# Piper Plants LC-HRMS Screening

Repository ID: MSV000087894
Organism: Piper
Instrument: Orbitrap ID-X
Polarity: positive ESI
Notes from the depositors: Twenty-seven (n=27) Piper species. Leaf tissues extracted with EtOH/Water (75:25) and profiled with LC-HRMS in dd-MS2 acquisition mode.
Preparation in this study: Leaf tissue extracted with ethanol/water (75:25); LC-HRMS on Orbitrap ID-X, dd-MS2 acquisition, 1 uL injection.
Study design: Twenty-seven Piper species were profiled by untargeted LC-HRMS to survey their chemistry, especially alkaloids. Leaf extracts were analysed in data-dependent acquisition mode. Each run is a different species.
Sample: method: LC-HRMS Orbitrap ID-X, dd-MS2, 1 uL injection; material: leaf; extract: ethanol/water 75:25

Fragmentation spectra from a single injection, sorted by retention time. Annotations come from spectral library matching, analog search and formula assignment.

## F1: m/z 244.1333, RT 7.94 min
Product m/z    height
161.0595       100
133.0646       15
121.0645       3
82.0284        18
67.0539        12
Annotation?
Ion C15H18NO2+, likely [M+H]+ of C15H17NO2; structure open. Likely class: Cinnamic acids and derivatives. Estimated probability 0.85.
Peak formulas, by exact mass: 161.0595 C10H9O2+ (loss of C5H9N) | 133.0646 C9H9O+ | 82.0284 C4H4NO+ | 67.0539 C5H7+
Candidates for C15H17NO2 [M+H]+, with the chance of each: N-ethyl-3-(4-methoxyphenyl)-N-prop-2-ynylprop-2-enamide, C#CCN(CC)C(=O)C=Cc1ccc(OC)cc1: 18% | COc1ccc(C=CC(=O)N2C=CCCC2)cc1 (in silico): 4% | other: 78%

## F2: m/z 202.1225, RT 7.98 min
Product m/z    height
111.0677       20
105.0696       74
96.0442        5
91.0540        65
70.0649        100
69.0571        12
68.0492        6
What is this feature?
Ion C13H16NO+, likely [M+H]+ of C13H15NO; structure open. Estimated probability 0.89.
Peak formulas, by exact mass: 105.0696 C8H9+ (loss of C5H7NO) | 96.0442 C5H6NO+ | 91.0540 C7H7+ | 70.0649 C4H8N+ | 68.0492 C4H6N+
Candidates for C13H15NO [M+H]+, with the chance of each: O=C(CCc1ccccc1)N1C=CCC1 (in silico): 13% | other: 87%

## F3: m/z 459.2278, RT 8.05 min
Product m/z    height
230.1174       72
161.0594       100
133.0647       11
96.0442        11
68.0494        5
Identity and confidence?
The ion is C28H31N2O4+. Estimated probability 0.91.
Peak formulas, by exact mass: 230.1174 C14H16NO2+ | 161.0594 C10H9O2+ | 133.0647 C9H9O+ | 96.0442 C5H6NO+ | 68.0494 C4H6N+

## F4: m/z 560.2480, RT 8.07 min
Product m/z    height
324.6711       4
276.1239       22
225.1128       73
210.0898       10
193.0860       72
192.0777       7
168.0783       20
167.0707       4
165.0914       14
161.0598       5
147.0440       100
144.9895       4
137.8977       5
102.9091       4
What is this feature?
No annotation.

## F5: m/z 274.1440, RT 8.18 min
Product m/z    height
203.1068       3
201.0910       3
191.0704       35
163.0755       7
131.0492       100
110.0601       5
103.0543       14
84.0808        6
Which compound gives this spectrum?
The ion is C16H20NO3+. Estimated probability 1.00.
Peak formulas, by exact mass: 191.0704 C11H11O3+ (loss of C5H9N) | 163.0755 C10H11O2+ | 131.0492 C9H7O+ | 110.0601 C6H8NO+ | 103.0543 C8H7+ | 84.0808 C5H10N+

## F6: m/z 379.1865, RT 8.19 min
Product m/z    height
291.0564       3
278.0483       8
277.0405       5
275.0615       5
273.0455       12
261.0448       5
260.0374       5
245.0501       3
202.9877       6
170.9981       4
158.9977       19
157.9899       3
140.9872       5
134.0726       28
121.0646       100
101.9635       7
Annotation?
Unknown.

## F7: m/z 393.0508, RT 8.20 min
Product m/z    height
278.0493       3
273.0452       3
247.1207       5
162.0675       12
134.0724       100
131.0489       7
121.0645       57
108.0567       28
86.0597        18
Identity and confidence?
Formula only (level 4): C18H11F3N2O3S, [M+H]+.
Peak formulas, by exact mass: 134.0724 C9H10O+• | 131.0489 C9H7O+ | 121.0645 C8H9O+ | 108.0567 C7H8O+• | 86.0597 C4H8NO+

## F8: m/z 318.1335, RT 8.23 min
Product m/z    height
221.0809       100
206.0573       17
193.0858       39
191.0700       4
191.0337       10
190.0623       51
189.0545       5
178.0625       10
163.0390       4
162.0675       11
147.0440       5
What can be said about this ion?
[M+H]+, C17H19NO5, COc1cc(C=CC(=O)N2CCC=CC2=O)cc(OC)c1OC, Piperlongumine [level 2] No standard was run, so an isomer is possible. Class: Phenylpropanoids and polyketides / Cinnamic acids and derivatives.
Peak formulas, by exact mass: 221.0809 C12H13O4+ from *C(=O)C=Cc1cc(OC)c(OC)c(OC)c1 | 206.0573 C11H10O4+• | 193.0858 C11H13O3+ from *C=Cc1cc(OC)c(OC)c(OC)c1 | 191.0700 C11H11O3+ | 191.0337 C10H7O4+ | 190.0623 C11H10O3+• | 189.0545 C11H9O3+ | 163.0390 C9H7O3+ caffeoyl acylium | 162.0675 C10H10O2+• | 147.0440 C9H7O2+ coumaroyl acylium

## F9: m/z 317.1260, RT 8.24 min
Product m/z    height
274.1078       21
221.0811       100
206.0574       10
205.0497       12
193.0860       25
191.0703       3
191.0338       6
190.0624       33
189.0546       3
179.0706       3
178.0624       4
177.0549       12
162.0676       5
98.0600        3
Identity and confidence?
Unassigned.

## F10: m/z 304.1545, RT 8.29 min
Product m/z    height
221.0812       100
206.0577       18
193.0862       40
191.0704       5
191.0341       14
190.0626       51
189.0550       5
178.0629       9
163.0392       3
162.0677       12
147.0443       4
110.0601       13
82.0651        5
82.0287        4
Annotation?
Level 3: related to the [M+H]+ ion of Cinoctramide, COc1cc(C=CC(=O)N2CCCCCCC2)cc(OC)c1OC, with -C2H6 (-30.0470 Da). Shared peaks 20, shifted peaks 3. Formula C17H21NO4, [M+H]+.
Peak formulas, by exact mass: 221.0812 C12H13O4+ (loss of C5H9N) | 206.0577 C11H10O4+• | 193.0862 C11H13O3+ | 191.0704 C11H11O3+ | 191.0341 C10H7O4+ | 190.0626 C11H10O3+• | 189.0550 C11H9O3+ | 163.0392 C9H7O3+ | 162.0677 C10H10O2+• | 147.0443 C9H7O2+ | 110.0601 C6H8NO+ | 82.0651 C5H8N+

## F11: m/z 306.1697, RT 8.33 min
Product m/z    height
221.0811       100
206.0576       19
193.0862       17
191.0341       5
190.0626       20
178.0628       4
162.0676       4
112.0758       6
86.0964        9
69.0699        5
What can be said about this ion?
The ion is C17H24NO4+. Likely class: Cinnamic acids and derivatives. Estimated probability 1.00.
Peak formulas, by exact mass: 221.0811 C12H13O4+ (loss of C5H11N) | 206.0576 C11H10O4+• | 193.0862 C11H13O3+ | 191.0341 C10H7O4+ | 190.0626 C11H10O3+• | 112.0758 C6H10NO+ | 86.0964 C5H12N+ | 69.0699 C5H9+

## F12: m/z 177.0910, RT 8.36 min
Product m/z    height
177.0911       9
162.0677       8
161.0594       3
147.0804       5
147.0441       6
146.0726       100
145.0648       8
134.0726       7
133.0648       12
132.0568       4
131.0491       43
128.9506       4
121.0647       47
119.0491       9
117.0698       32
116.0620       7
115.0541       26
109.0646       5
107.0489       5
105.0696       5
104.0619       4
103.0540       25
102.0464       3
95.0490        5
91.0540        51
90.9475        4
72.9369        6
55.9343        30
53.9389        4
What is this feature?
The ion is C11H13O2+. Estimated probability 1.00.
Peak formulas, by exact mass: 177.0911 precursor | 147.0804 C10H11O+ (loss of CH2O) | 147.0441 C9H7O2+ (loss of C2H6) | 146.0726 C10H10O+• | 145.0648 C10H9O+ (loss of CH4O) | 133.0648 C9H9O+ (loss of C2H4O) | 131.0491 C9H7O+ (loss of C2H6O) | 121.0647 C8H9O+ (loss of C3H4O) | 119.0491 C8H7O+ (loss of C3H6O) | 117.0698 C9H9+ (loss of C2H4O2) | 115.0541 C9H7+ (loss of C2H6O2) | 109.0646 C7H9O+ (loss of C4H4O) | 107.0489 C7H7O+ (loss of C4H6O) | 105.0696 C8H9+ (loss of C3H4O2) | 103.0540 C8H7+ (loss of C3H6O2) | 95.0490 C6H7O+ (loss of C5H6O) | 91.0540 C7H7+ (loss of C4H6O2)

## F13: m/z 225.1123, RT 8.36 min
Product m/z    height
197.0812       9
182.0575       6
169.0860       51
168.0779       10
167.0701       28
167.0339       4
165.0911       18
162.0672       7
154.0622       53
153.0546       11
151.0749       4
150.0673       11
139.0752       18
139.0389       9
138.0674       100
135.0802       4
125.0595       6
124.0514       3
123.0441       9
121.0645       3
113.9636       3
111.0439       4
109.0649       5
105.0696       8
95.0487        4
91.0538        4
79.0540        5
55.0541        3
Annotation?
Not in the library, but it fragments like Methyl beta-orcinolcarboxylate (COC(=O)c1c(C)cc(O)c(C)c1O) offset by +28.0313 = +C2H4. 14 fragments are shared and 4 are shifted. So [M+H]+ of C12H16O4. Treat the relationship as a lead only.
Peak formulas, by exact mass: 197.0812 C10H13O4+ (loss of C2H4) | 169.0860 C9H13O3+ (loss of C3H4O) | 168.0779 C9H12O3+• | 167.0701 C9H11O3+ (loss of C3H6O) | 167.0339 C8H7O4+ (loss of C4H10) | 165.0911 C10H13O2+ (loss of C2H4O2) | 154.0622 C8H10O3+• | 153.0546 C8H9O3+ (loss of C4H8O) | 151.0749 C9H11O2+ (loss of C3H6O2) | 150.0673 C9H10O2+• | 139.0752 C8H11O2+ (loss of C4H6O2) | 139.0389 C7H7O3+ (loss of C5H10O) | 138.0674 C8H10O2+• | 125.0595 C7H9O2+ | 123.0441 C7H7O2+ | 121.0645 C8H9O+ | 111.0439 C6H7O2+ | 109.0649 C7H9O+ | 95.0487 C6H7O+ | 79.0540 C6H7+

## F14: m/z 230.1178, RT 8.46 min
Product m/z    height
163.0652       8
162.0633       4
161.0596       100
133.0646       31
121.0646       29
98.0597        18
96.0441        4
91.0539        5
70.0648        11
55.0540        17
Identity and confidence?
The ion is C14H16NO2+. Estimated probability 1.00.
Peak formulas, by exact mass: 161.0596 C10H9O2+ (loss of C4H7N) | 133.0646 C9H9O+ (loss of C5H7NO) | 121.0646 C8H9O+ | 98.0597 C5H8NO+ | 91.0539 C7H7+ | 70.0648 C4H8N+ | 55.0540 C4H7+

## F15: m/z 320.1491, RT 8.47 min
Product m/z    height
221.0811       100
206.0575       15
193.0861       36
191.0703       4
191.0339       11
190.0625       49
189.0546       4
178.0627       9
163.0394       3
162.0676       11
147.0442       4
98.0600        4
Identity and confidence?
[M+H]+ of Dihydropiplartine (C17H21NO5); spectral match. COc1cc(C=CC(=O)N2CCCCC2=O)cc(OC)c1OC.
Peak formulas, by exact mass: 221.0811 C12H13O4+ from *C(=O)C=Cc1cc(OC)c(OC)c(OC)c1 | 206.0575 C11H10O4+• | 193.0861 C11H13O3+ from *C=Cc1cc(OC)c(OC)c(OC)c1 | 190.0625 C11H10O3+• | 189.0546 C11H9O3+ | 163.0394 C9H7O3+ caffeoyl acylium | 162.0676 C10H10O2+• | 147.0442 C9H7O2+ coumaroyl acylium

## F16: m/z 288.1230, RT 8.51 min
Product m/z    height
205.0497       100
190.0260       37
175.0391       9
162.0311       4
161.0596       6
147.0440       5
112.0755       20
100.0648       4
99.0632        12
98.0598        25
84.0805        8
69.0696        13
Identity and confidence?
Ion C16H18NO4+, likely [M+H]+ of C16H17NO4; structure open. Estimated probability 0.70.
Peak formulas, by exact mass: 205.0497 C11H9O4+ (loss of C5H9N) | 190.0260 C10H6O4+• | 175.0391 C10H7O3+ | 161.0596 C10H9O2+ | 147.0440 C9H7O2+ | 112.0755 C6H10NO+ | 98.0598 C5H8NO+ | 84.0805 C5H10N+ | 69.0696 C5H9+
Candidates for C16H17NO4 [M+H]+, with the chance of each: COc1cc2c(cc1C=CC(=O)N1C=CCCC1)OCO2 (in silico): 12% | COc1cc(C=CC(=O)N2C=CCCC2)cc2c1OCO2: 7% | other: 81%

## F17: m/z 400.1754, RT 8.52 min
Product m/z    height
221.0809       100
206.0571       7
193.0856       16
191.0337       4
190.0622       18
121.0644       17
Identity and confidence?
The ion is C22H26NO6+. Estimated probability 0.93.
Peak formulas, by exact mass: 221.0809 C12H13O4+ | 193.0856 C11H13O3+ | 191.0337 C10H7O4+ | 190.0622 C11H10O3+• | 121.0644 C8H9O+

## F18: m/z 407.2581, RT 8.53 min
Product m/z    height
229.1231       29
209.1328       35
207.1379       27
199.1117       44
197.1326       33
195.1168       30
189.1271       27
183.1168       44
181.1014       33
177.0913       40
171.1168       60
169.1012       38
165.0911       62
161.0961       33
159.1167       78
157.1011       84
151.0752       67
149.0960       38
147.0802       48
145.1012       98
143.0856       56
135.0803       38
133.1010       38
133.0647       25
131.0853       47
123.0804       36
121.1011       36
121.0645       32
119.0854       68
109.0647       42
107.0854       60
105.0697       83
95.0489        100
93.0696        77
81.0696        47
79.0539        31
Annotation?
Best ion formula, uncertain: C27H35O3+. Estimated probability 0.84.
Peak formulas, by exact mass: 209.1328 C16H17+ | 207.1379 C13H19O2+ | 199.1117 C14H15O+ | 197.1326 C15H17+ | 195.1168 C15H15+ | 189.1271 C13H17O+ | 183.1168 C14H15+ | 181.1014 C14H13+ | 177.0913 C11H13O2+ | 171.1168 C13H15+ | 169.1012 C13H13+ | 165.0911 C10H13O2+ | 161.0961 C11H13O+ | 159.1167 C12H15+ | 157.1011 C12H13+ | 151.0752 C9H11O2+ | 149.0960 C10H13O+ | 147.0802 C10H11O+ | 145.1012 C11H13+ | 143.0856 C11H11+ | 135.0803 C9H11O+ | 133.1010 C10H13+ | 133.0647 C9H9O+ | 131.0853 C10H11+ | 123.0804 C8H11O+ | 121.1011 C9H13+ | 121.0645 C8H9O+ | 119.0854 C9H11+ | 109.0647 C7H9O+ | 107.0854 C8H11+ | 105.0697 C8H9+ | 95.0489 C6H7O+ | 93.0696 C7H9+ | 81.0696 C6H9+ | 79.0539 C6H7+
